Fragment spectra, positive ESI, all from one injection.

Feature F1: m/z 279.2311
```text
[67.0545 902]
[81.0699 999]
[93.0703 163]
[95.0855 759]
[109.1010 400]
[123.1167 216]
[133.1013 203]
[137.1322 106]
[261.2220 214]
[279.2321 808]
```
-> The ion is C18H31O2+. RT 4.6 min.
Fragment ions: 279.2321: precursor; 261.2220: C18H29O+; 137.1322: C10H17+; 133.1013: C10H13+; 123.1167: C9H15+; 109.1010: C8H13+; 95.0855: C7H11+; 93.0703: C7H9+; 81.0699: C6H9+; 67.0545: C5H7+

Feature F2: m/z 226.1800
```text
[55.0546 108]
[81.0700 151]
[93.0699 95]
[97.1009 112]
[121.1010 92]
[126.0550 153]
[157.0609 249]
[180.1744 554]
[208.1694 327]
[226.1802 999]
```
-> The ion is C13H24NO2+. RT 4.3 min.
Fragment ions: 226.1802: precursor; 208.1694: C13H22NO+; 180.1744: C12H22N+; 126.0550: C6H8NO2+; 121.1010: C9H13+; 97.1009: C7H13+; 93.0699: C7H9+; 81.0700: C6H9+; 55.0546: C4H7+

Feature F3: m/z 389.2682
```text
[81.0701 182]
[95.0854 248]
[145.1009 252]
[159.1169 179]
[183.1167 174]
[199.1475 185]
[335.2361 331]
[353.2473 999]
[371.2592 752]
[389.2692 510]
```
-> The ion is C24H37O4+. RT 4.4 min.
Fragment ions: 389.2692: precursor; 371.2592: C24H35O3+; 353.2473: C24H33O2+; 335.2361: C24H31O+; 199.1475: C15H19+; 183.1167: C14H15+; 159.1169: C12H15+; 145.1009: C11H13+; 95.0854: C7H11+; 81.0701: C6H9+

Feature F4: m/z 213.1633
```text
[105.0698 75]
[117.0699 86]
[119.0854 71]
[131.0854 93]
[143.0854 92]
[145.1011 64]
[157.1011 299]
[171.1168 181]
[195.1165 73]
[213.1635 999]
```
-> The ion is C16H21+. RT 4.5 min.
Fragment ions: 213.1635: precursor; 171.1168: C13H15+; 157.1011: C12H13+; 145.1011: C11H13+; 143.0854: C11H11+; 131.0854: C10H11+; 119.0854: C9H11+; 117.0699: C9H9+; 105.0698: C8H9+

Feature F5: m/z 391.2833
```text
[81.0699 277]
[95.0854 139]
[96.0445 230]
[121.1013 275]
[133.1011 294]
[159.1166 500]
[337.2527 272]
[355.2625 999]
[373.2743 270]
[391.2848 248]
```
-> The ion is C24H39O4+. Likely class: Steroids and steroid derivatives. RT 4.8 min.
Fragment ions: 391.2848: precursor; 373.2743: C24H37O3+; 355.2625: C24H35O2+; 337.2527: C24H33O+; 159.1166: C12H15+; 133.1011: C10H13+; 121.1013: C9H13+; 95.0854: C7H11+; 81.0699: C6H9+

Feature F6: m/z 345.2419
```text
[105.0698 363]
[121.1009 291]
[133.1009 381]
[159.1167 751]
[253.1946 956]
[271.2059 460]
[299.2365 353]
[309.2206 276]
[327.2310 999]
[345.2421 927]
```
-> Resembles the [M+H-H2O]+ spectrum of a known compound (CC1(C(=O)O)CCCC2(C)C1CCC13CC(CCC21)C1(CO)OC31, m/z 317.2111); the precursor differs by +C2H4. That gives C22H33O3+. The formula is firmer than the structure. RT 4.1 min.
Fragment ions: 345.2421: precursor; 327.2310: C22H31O2+; 309.2206: C22H29O+; 299.2365: C21H31O+; 271.2059: C19H27O+; 253.1946: C19H25+; 159.1167: C12H15+; 133.1009: C10H13+; 121.1009: C9H13+; 105.0698: C8H9+

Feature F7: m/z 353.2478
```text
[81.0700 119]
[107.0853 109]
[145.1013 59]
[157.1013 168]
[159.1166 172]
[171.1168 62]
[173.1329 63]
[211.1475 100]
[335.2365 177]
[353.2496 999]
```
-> Unassigned. RT 4.2 min.

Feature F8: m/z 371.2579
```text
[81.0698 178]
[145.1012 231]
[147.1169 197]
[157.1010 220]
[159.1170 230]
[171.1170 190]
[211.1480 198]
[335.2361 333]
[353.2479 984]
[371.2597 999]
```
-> The ion is C24H35O3+. Likely class: Steroids and steroid derivatives. RT 4.2 min.
Fragment ions: 371.2597: precursor; 353.2479: C24H33O2+; 335.2361: C24H31O+; 211.1480: C16H19+; 171.1170: C13H15+; 159.1170: C12H15+; 157.1010: C12H13+; 147.1169: C11H15+; 145.1012: C11H13+; 81.0698: C6H9+

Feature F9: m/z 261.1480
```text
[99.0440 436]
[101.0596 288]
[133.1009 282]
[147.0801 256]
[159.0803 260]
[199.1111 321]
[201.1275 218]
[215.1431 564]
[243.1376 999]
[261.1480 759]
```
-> C16H21O3+; most likely C16H20O3 as [M+H]+. No structure assigned. RT 4.3 min.
Structure candidates, most likely first: CC(O)C=CC1C=CC(=O)C1=CCCCCCC(=O)O as [M+H-H2O]+: 0.07; CC=CCC1C=CC(=O)C1=CCC1CCCC(=O)O1 as [M+H]+: 0.05; none of these: 0.88
Fragment ions: 261.1480: precursor; 243.1376: C16H19O2+; 215.1431: C15H19O+; 201.1275: C14H17O+; 199.1111: C14H15O+; 159.0803: C11H11O+; 147.0801: C10H11O+; 133.1009: C10H13+; 101.0596: C5H9O2+; 99.0440: C5H7O2+

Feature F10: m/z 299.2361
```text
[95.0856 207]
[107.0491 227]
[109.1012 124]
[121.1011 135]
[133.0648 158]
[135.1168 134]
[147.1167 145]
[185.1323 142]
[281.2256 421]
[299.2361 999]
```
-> The ion is C21H31O+. RT 4.2 min.
Fragment ions: 299.2361: precursor; 281.2256: C21H29+; 185.1323: C14H17+; 147.1167: C11H15+; 135.1168: C10H15+; 133.0648: C9H9O+; 121.1011: C9H13+; 109.1012: C8H13+; 107.0491: C7H7O+; 95.0856: C7H11+

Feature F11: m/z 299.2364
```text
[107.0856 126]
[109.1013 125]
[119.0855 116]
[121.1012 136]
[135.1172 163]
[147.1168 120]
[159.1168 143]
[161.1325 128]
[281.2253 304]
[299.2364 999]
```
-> The ion is C21H31O+. RT 4.9 min.
Fragment ions: 299.2364: precursor; 281.2253: C21H29+; 161.1325: C12H17+; 159.1168: C12H15+; 147.1168: C11H15+; 135.1172: C10H15+; 121.1012: C9H13+; 119.0855: C9H11+; 109.1013: C8H13+; 107.0856: C8H11+

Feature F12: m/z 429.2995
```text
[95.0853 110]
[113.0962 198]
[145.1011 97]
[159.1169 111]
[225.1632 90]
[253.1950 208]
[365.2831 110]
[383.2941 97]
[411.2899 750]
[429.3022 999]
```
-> The ion is C27H41O4+. RT 4.1 min.
Fragment ions: 429.3022: precursor; 411.2899: C27H39O3+; 383.2941: C26H39O2+; 365.2831: C26H37O+; 253.1950: C19H25+; 225.1632: C17H21+; 159.1169: C12H15+; 145.1011: C11H13+; 113.0962: C7H13O+; 95.0853: C7H11+

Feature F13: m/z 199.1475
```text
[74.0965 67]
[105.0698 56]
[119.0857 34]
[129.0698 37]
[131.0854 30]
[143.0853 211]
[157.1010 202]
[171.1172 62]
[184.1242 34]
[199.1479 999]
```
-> The ion is C15H19+. RT 4.5 min.
Fragment ions: 199.1479: precursor; 184.1242: C14H16+•; 171.1172: C13H15+; 157.1010: C12H13+; 143.0853: C11H11+; 131.0854: C10H11+; 129.0698: C10H9+; 119.0857: C9H11+; 105.0698: C8H9+

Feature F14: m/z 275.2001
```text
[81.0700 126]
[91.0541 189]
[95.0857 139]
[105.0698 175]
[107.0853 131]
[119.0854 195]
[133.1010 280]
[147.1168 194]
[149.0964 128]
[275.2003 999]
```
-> The ion is C18H27O2+. RT 4.3 min.
Fragment ions: 275.2003: precursor; 149.0964: C10H13O+; 147.1168: C11H15+; 133.1010: C10H13+; 119.0854: C9H11+; 107.0853: C8H11+; 105.0698: C8H9+; 95.0857: C7H11+; 91.0541: C7H7+; 81.0700: C6H9+

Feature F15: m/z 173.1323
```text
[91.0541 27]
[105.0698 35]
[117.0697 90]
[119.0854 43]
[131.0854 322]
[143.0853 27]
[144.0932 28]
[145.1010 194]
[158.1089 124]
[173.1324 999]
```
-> The ion is C13H17+. RT 4.5 min.
Fragment ions: 173.1324: precursor; 158.1089: C12H14+•; 145.1010: C11H13+; 143.0853: C11H11+; 131.0854: C10H11+; 119.0854: C9H11+; 117.0697: C9H9+; 105.0698: C8H9+; 91.0541: C7H7+

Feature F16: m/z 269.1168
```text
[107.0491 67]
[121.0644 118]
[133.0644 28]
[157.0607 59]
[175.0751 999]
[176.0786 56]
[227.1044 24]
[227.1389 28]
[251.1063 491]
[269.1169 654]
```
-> The ion is C17H17O3+. RT 4.1 min.
Fragment ions: 269.1169: precursor; 251.1063: C17H15O2+; 175.0751: C11H11O2+; 121.0644: C8H9O+; 107.0491: C7H7O+

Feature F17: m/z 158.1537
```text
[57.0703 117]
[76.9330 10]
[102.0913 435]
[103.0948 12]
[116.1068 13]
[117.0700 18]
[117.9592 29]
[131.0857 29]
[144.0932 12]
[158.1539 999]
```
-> C9H20NO+; most likely C9H19NO as [M+H]+. No structure assigned. RT 4.6 min.
Fragment ions: 158.1539: precursor; 102.0913: C5H12NO+; 57.0703: C4H9+

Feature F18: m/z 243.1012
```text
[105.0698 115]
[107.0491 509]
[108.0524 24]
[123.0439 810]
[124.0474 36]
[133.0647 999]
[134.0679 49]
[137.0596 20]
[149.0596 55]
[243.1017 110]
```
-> Level 2: Equol | C15H14O3 | [M+H]+ | Oc1ccc(C2COc3cc(O)ccc3C2)cc1 Isomers are not excluded. RT 4.2 min.
Fragment ions: 243.1017: precursor; 149.0596: C9H9O2+ (*C1COc2cc(O)ccc2C1); 137.0596: C8H9O2+; 133.0647: C9H9O+; 123.0439: C7H7O2+; 107.0491: C7H7O+ hydroxybenzyl; 105.0698: C8H9+

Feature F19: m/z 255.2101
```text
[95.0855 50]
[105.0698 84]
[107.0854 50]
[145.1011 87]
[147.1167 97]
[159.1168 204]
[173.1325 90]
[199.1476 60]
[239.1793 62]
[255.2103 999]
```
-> The ion is C19H27+. RT 4.5 min.
Structure candidates, most likely first: Androsterone, CC12CCC3C(CCC4CC(O)CCC43C)C1CCC2=O as [M+H-2H2O]+: 0.17; CC12CCCC1C1=CC=C3C=CCCC3(C)C1CC2 as [M+H]+: 0.16; none of these: 0.67
Fragment ions: 255.2103: precursor; 239.1793: C18H23+; 199.1476: C15H19+; 173.1325: C13H17+; 159.1168: C12H15+; 147.1167: C11H15+; 145.1011: C11H13+; 107.0854: C8H11+; 105.0698: C8H9+; 95.0855: C7H11+

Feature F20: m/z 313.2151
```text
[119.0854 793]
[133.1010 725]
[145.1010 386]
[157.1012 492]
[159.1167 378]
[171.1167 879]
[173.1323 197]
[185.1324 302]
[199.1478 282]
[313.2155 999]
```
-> Best ion formula, uncertain: C21H29O2+. RT 4.5 min.
Fragment ions: 313.2155: precursor; 199.1478: C15H19+; 185.1324: C14H17+; 173.1323: C13H17+; 171.1167: C13H15+; 159.1167: C12H15+; 157.1012: C12H13+; 145.1010: C11H13+; 133.1010: C10H13+; 119.0854: C9H11+

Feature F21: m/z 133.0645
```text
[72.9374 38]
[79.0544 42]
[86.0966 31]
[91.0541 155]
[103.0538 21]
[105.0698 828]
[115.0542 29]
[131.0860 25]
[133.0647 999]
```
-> The ion is C9H9O+. RT 4.2 min.
Fragment ions: 133.0647: precursor; 105.0698: C8H9+; 91.0541: C7H7+; 79.0544: C6H7+

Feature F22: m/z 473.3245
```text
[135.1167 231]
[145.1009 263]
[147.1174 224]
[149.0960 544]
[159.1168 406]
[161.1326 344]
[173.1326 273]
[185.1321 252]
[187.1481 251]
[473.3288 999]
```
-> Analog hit: Asiatic Acid | CC1CCC2(C(=O)O)CCC3(C)C(=CCC4C5(C)CC(O)C(O)C(C)(CO)C5CCC43C)C2C1C | [M+H-H2O]+ | delta +1.9793 | +O -CH2. That gives C29H45O5+. The formula is firmer than the structure. RT 4.9 min.
Fragment ions: 473.3288: precursor; 187.1481: C14H19+; 173.1326: C13H17+; 161.1326: C12H17+; 159.1168: C12H15+; 149.0960: C10H13O+; 147.1174: C11H15+; 145.1009: C11H13+; 135.1167: C10H15+

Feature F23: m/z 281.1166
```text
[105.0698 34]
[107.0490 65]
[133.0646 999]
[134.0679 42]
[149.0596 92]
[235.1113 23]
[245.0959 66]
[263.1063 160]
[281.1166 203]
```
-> The ion is C18H17O3+. RT 4.2 min.
Structure candidates for C18H18O4 [M+H-H2O]+, most likely first: Enterolactone, O=C1OCC(Cc2cccc(O)c2)C1Cc1cccc(O)c1: 0.30; none of these: 0.70
Fragment ions: 281.1166: precursor; 263.1063: C18H15O2+; 245.0959: C18H13O+; 149.0596: C9H9O2+; 133.0646: C9H9O+; 107.0490: C7H7O+

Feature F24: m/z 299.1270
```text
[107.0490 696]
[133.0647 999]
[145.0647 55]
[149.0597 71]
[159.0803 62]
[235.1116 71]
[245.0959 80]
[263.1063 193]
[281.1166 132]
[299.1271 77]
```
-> C18H18O4, seen as [M+H]+. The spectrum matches Enterolactone, O=C1OCC(Cc2cccc(O)c2)C1Cc1cccc(O)c1 (MSI level 2). RT 4.3 min.
Fragment ions: 299.1271: precursor; 281.1166: C18H17O3+; 263.1063: C18H15O2+; 245.0959: C18H13O+; 235.1116: C17H15O+; 159.0803: C11H11O+; 149.0597: C9H9O2+; 145.0647: C10H9O+; 133.0647: C9H9O+; 107.0490: C7H7O+ (*Cc1cccc(O)c1)

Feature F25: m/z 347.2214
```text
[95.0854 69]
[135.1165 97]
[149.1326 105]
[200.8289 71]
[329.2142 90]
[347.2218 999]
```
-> The ion is C21H31O4+. RT 4.4 min.
Structure candidates for C21H30O4 [M+H]+, most likely first: 15-oxo-15-phenoxypentadec-13-enoic acid, O=C(O)CCCCCCCCCCCC=CC(=O)Oc1ccccc1: 0.07; CC12CC(C=O)C(=O)C(O)=C1CCC1C2CCC2(C)C1CCC2(C)O: 0.05; none of these: 0.88
Fragment ions: 347.2218: precursor; 149.1326: C11H17+; 135.1165: C10H15+; 95.0854: C7H11+

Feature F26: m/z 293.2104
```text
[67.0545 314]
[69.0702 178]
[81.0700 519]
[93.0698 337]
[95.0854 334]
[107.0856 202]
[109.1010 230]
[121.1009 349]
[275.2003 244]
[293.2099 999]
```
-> The ion is C18H29O3+. RT 4.3 min.
Fragment ions: 293.2099: precursor; 275.2003: C18H27O2+; 121.1009: C9H13+; 109.1010: C8H13+; 107.0856: C8H11+; 95.0854: C7H11+; 93.0698: C7H9+; 81.0700: C6H9+; 69.0702: C5H9+; 67.0545: C5H7+

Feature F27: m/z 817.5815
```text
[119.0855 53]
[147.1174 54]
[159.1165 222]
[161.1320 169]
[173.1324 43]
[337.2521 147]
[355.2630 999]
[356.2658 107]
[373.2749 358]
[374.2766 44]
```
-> The ion is C48H81O10+. RT 4.5 min.
Structure candidates for C24H40O5 [2M+H]+, most likely first: Muricholic acid, CC(CCC(=O)O)C1CCC2C3C(O)C(O)C4CC(O)CCC4(C)C3CCC12C: 0.30; none of these: 0.70
Fragment ions: 373.2749: C24H37O3+; 355.2630: C24H35O2+; 337.2521: C24H33O+; 173.1324: C13H17+; 161.1320: C12H17+; 159.1165: C12H15+; 147.1174: C11H15+; 119.0855: C9H11+

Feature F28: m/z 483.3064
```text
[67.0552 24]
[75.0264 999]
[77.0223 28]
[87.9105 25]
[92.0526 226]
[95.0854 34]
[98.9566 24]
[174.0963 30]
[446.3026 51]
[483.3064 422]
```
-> No annotation. RT 4.8 min.

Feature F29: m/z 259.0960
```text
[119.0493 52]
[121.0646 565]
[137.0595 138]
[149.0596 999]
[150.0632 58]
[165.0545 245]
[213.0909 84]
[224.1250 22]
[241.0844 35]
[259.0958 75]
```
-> C15H14O4, seen as [M+H]+; assigned to O-Desmethylangolensin, CC(C(=O)c1ccc(O)cc1O)c1ccc(O)cc1. RT 4.4 min.
Structure candidates for C15H14O4 [M+H]+, most likely first: O-Desmethylangolensin, CC(C(=O)c1ccc(O)cc1O)c1ccc(O)cc1: 0.97; none of these: 0.03
Fragment ions: 259.0958: precursor; 213.0909: C14H13O2+; 165.0545: C9H9O3+ (*C(C)C(=O)c1ccc(O)cc1O); 149.0596: C9H9O2+ (*C(=O)C(C)c1ccc(O)cc1); 137.0595: C8H9O2+; 121.0646: C8H9O+ (*C(C)c1ccc(O)cc1); 119.0493: C8H7O+

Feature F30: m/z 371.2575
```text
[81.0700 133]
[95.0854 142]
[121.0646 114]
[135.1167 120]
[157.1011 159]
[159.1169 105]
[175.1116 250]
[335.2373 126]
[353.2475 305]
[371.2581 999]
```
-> The ion is C24H35O3+. Likely class: Steroids and steroid derivatives. RT 4.9 min.
Fragment ions: 371.2581: precursor; 353.2475: C24H33O2+; 335.2373: C24H31O+; 175.1116: C12H15O+; 159.1169: C12H15+; 157.1011: C12H13+; 135.1167: C10H15+; 121.0646: C8H9O+; 95.0854: C7H11+; 81.0700: C6H9+

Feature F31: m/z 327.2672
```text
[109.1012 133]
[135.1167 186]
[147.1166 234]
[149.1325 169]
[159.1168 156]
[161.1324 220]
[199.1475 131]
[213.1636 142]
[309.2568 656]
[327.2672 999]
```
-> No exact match. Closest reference: Lithocholic acid, CC(CCC(=O)O)C1CCC2C3CCC4CC(O)CCC4(C)C3CCC12C ([M+H-2H2O]+ 341.2839), shifted by -14.0157 (-CH2). Ion formula C23H35O+. The link is tentative. RT 4.5 min.
Fragment ions: 327.2672: precursor; 309.2568: C23H33+; 213.1636: C16H21+; 199.1475: C15H19+; 161.1324: C12H17+; 159.1168: C12H15+; 149.1325: C11H17+; 147.1166: C11H15+; 135.1167: C10H15+; 109.1012: C8H13+

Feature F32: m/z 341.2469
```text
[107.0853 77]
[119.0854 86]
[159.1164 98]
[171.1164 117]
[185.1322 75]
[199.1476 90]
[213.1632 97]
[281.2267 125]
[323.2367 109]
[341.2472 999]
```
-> C23H33O2+; most likely C23H36O4 as [M+H-2H2O]+. No structure assigned. Likely class: Steroids and steroid derivatives. RT 4.6 min.
Structure candidates for C23H36O4 [M+H-2H2O]+, most likely first: CC(CC(=O)O)C1CCC2C3C=CC4CC(O)CCC4(C)C3CC(O)C12C: 0.08; CC(CC(=O)O)C1C=CC2C3C(O)CC4CC(O)CCC4(C)C3CCC12C (in silico): 0.03; none of these: 0.89
Fragment ions: 341.2472: precursor; 323.2367: C23H31O+; 281.2267: C21H29+; 213.1632: C16H21+; 199.1476: C15H19+; 185.1322: C14H17+; 171.1164: C13H15+; 159.1164: C12H15+; 119.0854: C9H11+; 107.0853: C8H11+

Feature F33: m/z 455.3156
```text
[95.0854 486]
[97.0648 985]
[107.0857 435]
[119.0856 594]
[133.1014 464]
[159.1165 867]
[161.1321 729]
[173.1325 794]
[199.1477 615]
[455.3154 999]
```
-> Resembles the [M+H-H2O]+ spectrum of enoxolone (CC1(C(=O)O)CCC2(C)CCC3(C)C(=CC(=O)C4C5(C)CCC(O)C(C)(C)C5CCC43C)C2C1, m/z 453.3363); the precursor differs by +O -CH2. Ion formula C29H43O4+. The link is tentative. RT 4.8 min.
Fragment ions: 455.3154: precursor; 199.1477: C15H19+; 173.1325: C13H17+; 161.1321: C12H17+; 159.1165: C12H15+; 133.1014: C10H13+; 119.0856: C9H11+; 107.0857: C8H11+; 97.0648: C6H9O+; 95.0854: C7H11+

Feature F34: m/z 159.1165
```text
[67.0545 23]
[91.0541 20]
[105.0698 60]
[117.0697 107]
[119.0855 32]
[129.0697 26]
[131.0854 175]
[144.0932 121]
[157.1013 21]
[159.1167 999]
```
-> The ion is C12H15+. RT 4.5 min.
Fragment ions: 159.1167: precursor; 144.0932: C11H12+•; 131.0854: C10H11+; 129.0697: C10H9+; 119.0855: C9H11+; 117.0697: C9H9+; 105.0698: C8H9+; 91.0541: C7H7+; 67.0545: C5H7+

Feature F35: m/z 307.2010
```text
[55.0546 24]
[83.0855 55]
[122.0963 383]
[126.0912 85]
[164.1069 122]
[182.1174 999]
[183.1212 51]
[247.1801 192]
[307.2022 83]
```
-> Best ion formula, uncertain: C17H27N2O3+. RT 4.1 min.
Fragment ions: 307.2022: precursor; 247.1801: C15H23N2O+; 182.1174: C10H16NO2+; 164.1069: C10H14NO+; 126.0912: C7H12NO+; 122.0963: C8H12N+; 83.0855: C6H11+

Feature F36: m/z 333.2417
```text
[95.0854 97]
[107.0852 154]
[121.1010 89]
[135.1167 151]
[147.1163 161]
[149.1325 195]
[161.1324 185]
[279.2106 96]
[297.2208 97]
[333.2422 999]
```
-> C21H33O3+; most likely C21H32O3 as [M+H]+. No structure assigned. RT 4.4 min.
Structure candidates for C21H32O3 [M+H]+, most likely first: CC12CCC3C(CCC4CC(O)CCC43C)C1CC=C2C(=O)CO (in silico): 0.10; Alfaxalone, CC(=O)C1CCC2C3CCC4CC(O)CCC4(C)C3C(=O)CC12C: 0.07; CC(=O)C1=CC(O)C2C3CCC4CC(O)CCC4(C)C3CCC12C: 0.06; CC(=O)C1CC2C3CCC4CC(O)CCC4(C)C3CCC2(C)C1=O: 0.04; CC(=O)C12OC1CC1C3CCC4CC(O)CCC4(C)C3CCC12C: 0.03; none of these: 0.70
Fragment ions: 333.2422: precursor; 297.2208: C21H29O+; 279.2106: C21H27+; 161.1324: C12H17+; 149.1325: C11H17+; 147.1163: C11H15+; 135.1167: C10H15+; 121.1010: C9H13+; 107.0852: C8H11+; 95.0854: C7H11+

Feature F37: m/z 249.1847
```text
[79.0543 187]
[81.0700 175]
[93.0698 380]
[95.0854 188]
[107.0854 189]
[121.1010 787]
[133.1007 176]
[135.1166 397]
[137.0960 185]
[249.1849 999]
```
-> The ion is C16H25O2+. RT 4.4 min.
Fragment ions: 249.1849: precursor; 137.0960: C9H13O+; 135.1166: C10H15+; 133.1007: C10H13+; 121.1010: C9H13+; 107.0854: C8H11+; 95.0854: C7H11+; 93.0698: C7H9+; 81.0700: C6H9+; 79.0543: C6H7+

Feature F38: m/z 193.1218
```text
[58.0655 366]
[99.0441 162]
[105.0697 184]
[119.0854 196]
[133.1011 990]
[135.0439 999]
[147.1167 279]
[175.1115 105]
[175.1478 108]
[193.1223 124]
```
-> The ion is C12H17O2+. RT 4.7 min.
Structure candidates for C12H16O2 [M+H]+, most likely first: CC(=O)OC1CC2CC1C1CC=CC21: 0.21; C=C(C)C1C=CC2(C)OC(=O)CC2C1: 0.06; none of these: 0.73
Fragment ions: 193.1223: precursor; 175.1115: C12H15O+; 147.1167: C11H15+; 135.0439: C8H7O2+; 133.1011: C10H13+; 119.0854: C9H11+; 105.0697: C8H9+; 99.0441: C5H7O2+

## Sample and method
Sample origin: Rattus
Mass spectrometer: Q Exactive
Preparation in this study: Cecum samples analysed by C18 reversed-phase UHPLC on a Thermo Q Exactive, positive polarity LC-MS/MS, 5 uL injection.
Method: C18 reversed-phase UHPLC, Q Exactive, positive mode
Material: cecum
Project: SEED - Rat Cecum
